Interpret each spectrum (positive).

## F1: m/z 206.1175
105.0701/932[C8H9+] 106.0735/121 122.0965/999[C8H12N+ (C4H4O2 lost)] 123.1000/163 146.0963/49[C10H12N+ (C2H4O2 lost)] 164.1069/946[C10H14NO+ (C2H2O lost)] 165.1105/172 188.1069/415[C12H14NO+ (H2O lost)]
189.1106/22
ID: C12H16NO2+; most likely C12H15NO2 as [M+H]+. No structure assigned. Estimated probability 0.99. Eluted at 850 s.

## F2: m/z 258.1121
62.0115/22 69.0705/47[C5H9+] 95.0298/22 130.0864/162 212.1068/999[C14H14NO+ (CH2O2 lost)] 213.0918/25 213.1109/153 216.1390/33
230.1169/290[C14H16NO2+ (CO lost)] 258.1116/342[C15H16NO3+ (precursor)]
ID: The ion is C15H16NO3+. Estimated probability 1.00. Eluted at 880 s.
Candidates for C15H15NO3 [M+H]+, with the chance of each: CC1(C)CCn2cc(C(=O)C(=O)O)c3cccc1c32 0.04 | tolmetin, Cc1ccc(C(=O)c2ccc(CC(=O)O)n2C)cc1 0.04 | CC1(C)CCc2cccc3c(C(=O)C(=O)O)cn1c23 0.04 | something else 0.88

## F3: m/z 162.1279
69.0705/29 70.9240/23 105.0701/314[C8H9+ (C3H7N lost)] 106.0653/34[C7H8N+ (C4H8 lost)] 118.0658/25 120.0811/38[C8H10N+ (C3H6 lost)] 122.0606/44 122.0966/739[C8H12N+ (C3H4 lost)]
146.0969/27 162.1274/999[C11H16N+ (precursor)]
ID: The ion is C11H16N+. Estimated probability 0.99. Eluted at 851 s.

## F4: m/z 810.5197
57.0707/358[C4H9+] 87.0445/337[C4H7O2+] 89.0601/285[C4H9O2+] 103.0393/999[C4H7O3+] 131.0703/129[C6H11O3+] 133.0859/199[C6H13O3+] 147.0647/105[C6H11O4+] 147.0803/105[C10H11O+]
233.1897/233[C16H25O+] 277.2157/268[C18H29O2+]
ID: C40H76NO15+; most likely C40H72O15 as [M+NH4]+. No structure assigned. Estimated probability 0.97. Eluted at 878 s.
Candidates for C40H72O15 [M+NH4]+, with the chance of each: CCCCCCCCc1ccc(OCCOCCOCCOCCOCCOCCOCCOCCOCCOCCOCCOCCOCC(=O)O)cc1 0.18 | CC(C)(C)CC(C)(C)c1ccc(OCCOCCOCCOCCOCCOCCOCCOCCOCCOCCOCCOCCOCC(=O)O)cc1 (in silico) 0.16 | something else 0.66

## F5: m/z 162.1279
69.0703/31 80.9485/23 105.0702/410[C8H9+ (C3H7N lost)] 106.0651/53[C7H8N+ (C4H8 lost)] 120.0809/47[C8H10N+ (C3H6 lost)] 121.0653/25 122.0597/118 122.0704/28
122.0966/773[C8H12N+ (C3H4 lost)] 162.1275/999[C11H16N+ (precursor)]
ID: The ion is C11H16N+. Estimated probability 0.99. Eluted at 840 s.

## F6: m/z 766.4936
57.0707/334[C4H9+] 87.0445/343[C4H7O2+] 89.0602/210[C4H9O2+] 103.0392/999[C4H7O3+] 121.0651/106[C8H9O+] 131.0706/117[C6H11O3+] 133.0859/157[C6H13O3+] 147.0653/96[C6H11O4+]
233.1891/217[C16H25O+] 277.2157/268[C18H29O2+]
ID: C38H72NO14+; most likely C38H68O14 as [M+NH4]+. No structure assigned. Class: Benzene and substituted derivatives. Estimated probability 0.97. Eluted at 880 s.
Candidates for C38H68O14 [M+NH4]+, with the chance of each: CCCCCCCCc1ccc(OCCOCCOCCOCCOCCOCCOCCOCCOCCOCCOCCOCC(=O)O)cc1 0.16 | CC(C)(C)CC(C)(C)c1ccc(OCCOCCOCCOCCOCCOCCOCCOCCOCCOCCOCCOCC(=O)O)cc1 (in silico) 0.16 | something else 0.68

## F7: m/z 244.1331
69.0706/869[C5H9+] 146.0605/111[C9H8NO+ (C6H10O lost)] 148.0757/246[C9H10NO+ (C6H8O lost)] 188.0705/104[C11H10NO2+ (C4H8 lost)] 198.1284/116[C14H16N+ (CH2O2 lost)] 202.1222/884[C13H16NO+ (C2H2O lost)] 203.1265/139 204.1382/398
216.1380/999[C14H18NO+ (CO lost)] 244.1341/524[C15H18NO2+ (precursor)]
ID: The ion is C15H18NO2+. Estimated probability 1.00. Eluted at 865 s.

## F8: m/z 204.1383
105.0702/512[C8H9+ (C5H9NO lost)] 122.0966/841[C8H12N+ (C5H6O lost)] 146.0966/26 162.1277/89[C11H16N+ (C2H2O lost)] 163.1314/13 164.1070/999[C10H14NO+ (C3H4 lost)] 186.1276/44[C13H16N+ (H2O lost)] 204.1384/136[C13H18NO+ (precursor)]
ID: The ion is C13H18NO+. Estimated probability 1.00. May be an in-source fragment of F7. Eluted at 863 s.

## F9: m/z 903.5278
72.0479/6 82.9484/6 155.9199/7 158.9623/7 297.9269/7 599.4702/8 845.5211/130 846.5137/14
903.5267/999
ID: No annotation. Eluted at 877 s.

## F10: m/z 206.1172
105.0701/882[C8H9+] 106.0735/117 122.0965/999[C8H12N+ (C4H4O2 lost)] 123.0999/131 146.0964/51[C10H12N+ (C2H4O2 lost)] 164.1069/880[C10H14NO+ (C2H2O lost)] 165.1105/167 188.1069/373[C12H14NO+ (H2O lost)]
189.1102/20
ID: C12H16NO2+; most likely C12H15NO2 as [M+H]+. No structure assigned. Estimated probability 0.99. Eluted at 881 s.

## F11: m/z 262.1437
69.0705/174 94.0656/110 101.0236/130[C4H5O3+] 106.0653/158[C7H8N+] 148.0755/206 162.1275/999[C11H16N+] 188.1068/175[C12H14NO+ (C3H6O2 lost)] 216.1381/643[C14H18NO+ (CH2O2 lost)]
244.1329/487[C15H18NO2+ (H2O lost)] 262.1446/86[C15H20NO3+ (precursor)]
ID: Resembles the [M+H]+ spectrum of 3-[N-(4-methylphenyl)carbamoyl]propanoic acid (Cc1ccc(NC(=O)CCC(=O)O)cc1, m/z 208.0968); the precursor differs by +C4H6. 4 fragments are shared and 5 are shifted. That gives C15H19NO3 ([M+H]+). The link is tentative. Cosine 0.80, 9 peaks. Eluted at 855 s.

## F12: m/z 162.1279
62.0358/19 86.0599/18 105.0703/360[C8H9+ (C3H7N lost)] 106.0649/75[C7H8N+ (C4H8 lost)] 120.0811/27[C8H10N+ (C3H6 lost)] 122.0601/76 122.0965/672[C8H12N+ (C3H4 lost)] 128.1235/21
162.1276/999[C11H16N+ (precursor)]
ID: The ion is C11H16N+. Estimated probability 0.99. Eluted at 862 s.

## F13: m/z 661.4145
57.0707/327[C4H9+] 87.0445/483[C4H7O2+] 89.0601/183[C4H9O2+] 103.0392/999[C4H7O3+] 121.0650/121[C8H9O+] 131.0703/158[C6H11O3+] 133.0862/154[C6H13O3+] 147.0653/130[C6H11O4+]
233.1899/180[C16H25O+] 277.2158/252[C18H29O2+]
ID: The ion is C34H61O12+. Estimated probability 0.95. Eluted at 884 s.

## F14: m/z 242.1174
69.0705/402[C5H9+] 134.0598/59[C8H8NO+] 146.0601/73[C9H8NO+ (C6H8O lost)] 200.1076/237[C13H14NO+ (C2H2O lost)] 200.2005/203 202.1226/820 214.1222/166[C14H16NO+ (CO lost)] 242.1171/999[C15H16NO2+ (precursor)]
ID: Tentative composition C15H16NO2+. Estimated probability 0.85. Eluted at 843 s.

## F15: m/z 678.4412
57.0707/338[C4H9+] 87.0445/435[C4H7O2+] 89.0601/181[C4H9O2+] 103.0392/999[C4H7O3+] 131.0706/152[C6H11O3+] 133.0859/114[C6H13O3+] 147.0652/123[C6H11O4+] 233.1890/155[C16H25O+]
277.2160/248[C18H29O2+] 678.4418/177[C34H64NO12+ (precursor)]
ID: C34H64NO12+; most likely C34H60O12 as [M+NH4]+. No structure assigned. Estimated probability 0.98. Eluted at 883 s.
Candidates for C34H60O12 [M+NH4]+, with the chance of each: CC(C)(C)CC(C)(C)c1ccc(OCCOCCOCCOCCOCCOCCOCCOCCOCCOCC(=O)O)cc1 (in silico) 0.13 | CCCCCCCCc1ccc(OCCOCCOCCOCCOCCOCCOCCOCCOCCOCC(=O)O)cc1 0.09 | something else 0.78

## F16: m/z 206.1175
105.0702/904[C8H9+] 106.0734/110 122.0966/999[C8H12N+ (C4H4O2 lost)] 123.1001/143 146.0962/58[C10H12N+ (C2H4O2 lost)] 164.1069/860[C10H14NO+ (C2H2O lost)] 165.1106/187 188.1069/416[C12H14NO+ (H2O lost)]
189.1100/29
ID: C12H16NO2+; most likely C12H15NO2 as [M+H]+. No structure assigned. Estimated probability 0.99. Eluted at 860 s.

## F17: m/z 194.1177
59.0498/99[C3H7O+] 87.0443/83[C4H7O2+] 89.0601/436 133.0860/169 135.0438/101[C8H7O2+ (C3H9N lost)] 135.0802/148[C9H11O+ (C2H5NO lost)] 135.1166/94[C10H15+ (CHNO2 lost)] 148.0754/45[C9H10NO+ (C2H6O lost)]
153.0325/117 194.1173/999[C11H16NO2+ (precursor)]
ID: The ion is C11H16NO2+. Estimated probability 0.92. Eluted at 840 s.

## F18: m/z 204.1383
105.0702/458[C8H9+ (C5H9NO lost)] 122.0966/830[C8H12N+ (C5H6O lost)] 146.0962/26 162.1276/80[C11H16N+ (C2H2O lost)] 163.1309/14 164.1069/999[C10H14NO+ (C3H4 lost)] 186.1277/43[C13H16N+ (H2O lost)] 204.1383/138[C13H18NO+ (precursor)]
ID: The ion is C13H18NO+. Class: Benzene and substituted derivatives. Estimated probability 1.00. Eluted at 852 s.

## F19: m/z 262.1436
69.0706/129 94.0656/91 101.0236/92[C4H5O3+] 106.0653/107[C7H8N+] 148.0755/146 162.1276/717[C11H16N+] 188.1069/999[C12H14NO+ (C3H6O2 lost)] 189.1105/196
216.1382/555[C14H18NO+ (CH2O2 lost)] 244.1330/361[C15H18NO2+ (H2O lost)]
ID: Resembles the [M+H]+ spectrum of 3-[N-(4-methylphenyl)carbamoyl]propanoic acid (Cc1ccc(NC(=O)CCC(=O)O)cc1, m/z 208.0968); the precursor differs by +C4H6. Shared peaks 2, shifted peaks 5. Ion C15H20NO3+, neutral C15H19NO3. The scaffold is a hypothesis. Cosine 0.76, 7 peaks. Eluted at 844 s.

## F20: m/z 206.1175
105.0701/896[C8H9+] 106.0734/107 122.0965/999[C8H12N+ (C4H4O2 lost)] 123.1000/145 146.0961/50[C10H12N+ (C2H4O2 lost)] 164.1069/929[C10H14NO+ (C2H2O lost)] 165.1105/174 188.1069/428[C12H14NO+ (H2O lost)]
189.1101/29
ID: C12H16NO2+; most likely C12H15NO2 as [M+H]+. No structure assigned. Estimated probability 0.99. Eluted at 840 s.

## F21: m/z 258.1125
69.0705/89[C5H9+] 97.8664/15 123.1172/66 130.0863/140 156.1001/17 212.1067/999[C14H14NO+ (CH2O2 lost)] 213.1101/75 216.1382/25
230.1171/203[C14H16NO2+ (CO lost)] 258.1126/276[C15H16NO3+ (precursor)]
ID: The ion is C15H16NO3+. Estimated probability 1.00. Eluted at 856 s.
Candidates for C15H15NO3 [M+H]+, with the chance of each: CC1(C)CCn2cc(C(=O)C(=O)O)c3cccc1c32 0.04 | tolmetin, Cc1ccc(C(=O)c2ccc(CC(=O)O)n2C)cc1 0.04 | CC1(C)CCc2cccc3c(C(=O)C(=O)O)cn1c23 0.04 | something else 0.88

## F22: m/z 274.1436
100.8585/27 174.9449/34 227.9550/33 228.1382/179[C15H18NO+ (CH2O2 lost)] 256.1330/999[C16H18NO2+ (H2O lost)] 257.1365/137
ID: The ion is C16H20NO3+. Estimated probability 1.00. Eluted at 847 s.

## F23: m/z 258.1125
69.0705/86[C5H9+] 123.1172/19 130.0863/136 212.1067/999[C14H14NO+ (CH2O2 lost)] 213.1102/71 216.1011/22 216.1371/37 224.8396/19
230.1175/215[C14H16NO2+ (CO lost)] 258.1128/287[C15H16NO3+ (precursor)]
ID: The ion is C15H16NO3+. Estimated probability 1.00. Eluted at 867 s.
Candidates for C15H15NO3 [M+H]+, with the chance of each: CC1(C)CCn2cc(C(=O)C(=O)O)c3cccc1c32 0.04 | tolmetin, Cc1ccc(C(=O)c2ccc(CC(=O)O)n2C)cc1 0.04 | CC1(C)CCc2cccc3c(C(=O)C(=O)O)cn1c23 0.04 | something else 0.88

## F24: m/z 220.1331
121.0648/892[C8H9O+ (C5H9NO lost)] 138.0912/240[C8H12NO+ (C5H6O lost)] 180.1016/468[C10H14NO2+ (C3H4 lost)] 188.1070/999[C12H14NO+ (CH4O lost)] 189.1099/55 202.1222/199[C13H16NO+ (H2O lost)]
ID: The ion is C13H18NO2+. Estimated probability 0.99. Eluted at 862 s.

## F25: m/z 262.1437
69.0706/171 94.0655/136 101.0236/124[C4H5O3+] 106.0654/149[C7H8N+] 148.0755/183 160.0754/78 162.1276/999[C11H16N+] 216.1381/718[C14H18NO+ (CH2O2 lost)]
244.1329/474[C15H18NO2+ (H2O lost)] 262.1444/92[C15H20NO3+ (precursor)]
ID: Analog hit: 3-[N-(4-methylphenyl)carbamoyl]propanoic acid | Cc1ccc(NC(=O)CCC(=O)O)cc1 | [M+H]+ | delta +54.0470 | +C4H6. (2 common, 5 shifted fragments) Formula C15H19NO3, [M+H]+. The link is tentative. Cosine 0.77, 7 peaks. Eluted at 865 s.

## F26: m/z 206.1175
105.0702/833[C8H9+] 106.0735/108 122.0965/999[C8H12N+ (C4H4O2 lost)] 123.0999/140 146.0963/44[C10H12N+ (C2H4O2 lost)] 164.1069/897[C10H14NO+ (C2H2O lost)] 165.1106/167 188.1069/391[C12H14NO+ (H2O lost)]
189.1106/21
ID: C12H16NO2+; most likely C12H15NO2 as [M+H]+. No structure assigned. Estimated probability 0.99. Eluted at 870 s.

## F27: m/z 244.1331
69.0705/669[C5H9+] 134.0598/83[C8H8NO+] 148.0754/214[C9H10NO+ (C6H8O lost)] 160.0756/157[C10H10NO+ (C5H8O lost)] 198.1289/72 202.1223/508[C13H16NO+ (C2H2O lost)] 203.1253/139 204.1379/275
216.1382/999[C14H18NO+ (CO lost)] 244.1323/461[C15H18NO2+ (precursor)]
ID: The ion is C15H18NO2+. Estimated probability 1.00. Eluted at 854 s.

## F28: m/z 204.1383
105.0701/474[C8H9+ (C5H9NO lost)] 122.0965/853[C8H12N+ (C5H6O lost)] 146.0961/30 162.1276/87[C11H16N+ (C2H2O lost)] 163.1313/16 164.1069/999[C10H14NO+ (C3H4 lost)] 186.1278/44[C13H16N+ (H2O lost)] 204.1380/150[C13H18NO+ (precursor)]
ID: The ion is C13H18NO+. Class: Benzene and substituted derivatives. Estimated probability 1.00. Eluted at 841 s.

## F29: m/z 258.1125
69.0704/62[C5H9+] 97.0597/15 123.1170/27 130.0862/113 212.1069/999[C14H14NO+ (CH2O2 lost)] 213.1107/86 216.1381/24 230.1173/249[C14H16NO2+ (CO lost)]
231.1224/17 258.1127/218[C15H16NO3+ (precursor)]
ID: The ion is C15H16NO3+. Estimated probability 1.00. Eluted at 846 s.
Candidates for C15H15NO3 [M+H]+, with the chance of each: CC1(C)CCn2cc(C(=O)C(=O)O)c3cccc1c32 0.04 | tolmetin, Cc1ccc(C(=O)c2ccc(CC(=O)O)n2C)cc1 0.04 | CC1(C)CCc2cccc3c(C(=O)C(=O)O)cn1c23 0.04 | something else 0.88

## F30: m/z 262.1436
69.0706/177 94.0655/130 101.0236/143[C4H5O3+] 106.0653/162[C7H8N+] 148.0755/178 160.0754/75 162.1276/999[C11H16N+] 216.1381/739[C14H18NO+ (CH2O2 lost)]
244.1330/460[C15H18NO2+ (H2O lost)] 262.1437/89[C15H20NO3+ (precursor)]
ID: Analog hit: 3-[N-(4-methylphenyl)carbamoyl]propanoic acid | Cc1ccc(NC(=O)CCC(=O)O)cc1 | [M+H]+ | delta +54.0470 | +C4H6. (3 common, 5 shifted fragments) So [M+H]+ of C15H19NO3. The link is tentative. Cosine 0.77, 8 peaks. Eluted at 876 s.

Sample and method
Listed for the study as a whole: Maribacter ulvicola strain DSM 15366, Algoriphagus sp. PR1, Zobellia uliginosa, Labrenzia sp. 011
Preparation in this study: Cultures in marine broth; SPE extraction eluted with 20, 50 and 100% methanol; analysed by high-resolution ESI LC-MS/MS.
Sample: medium: marine broth; extract: SPE with methanol steps (20, 50, 100%)
Study: SPE extracts of four marine bacteria cultured in marine broth
Keywords: Marine bacteria
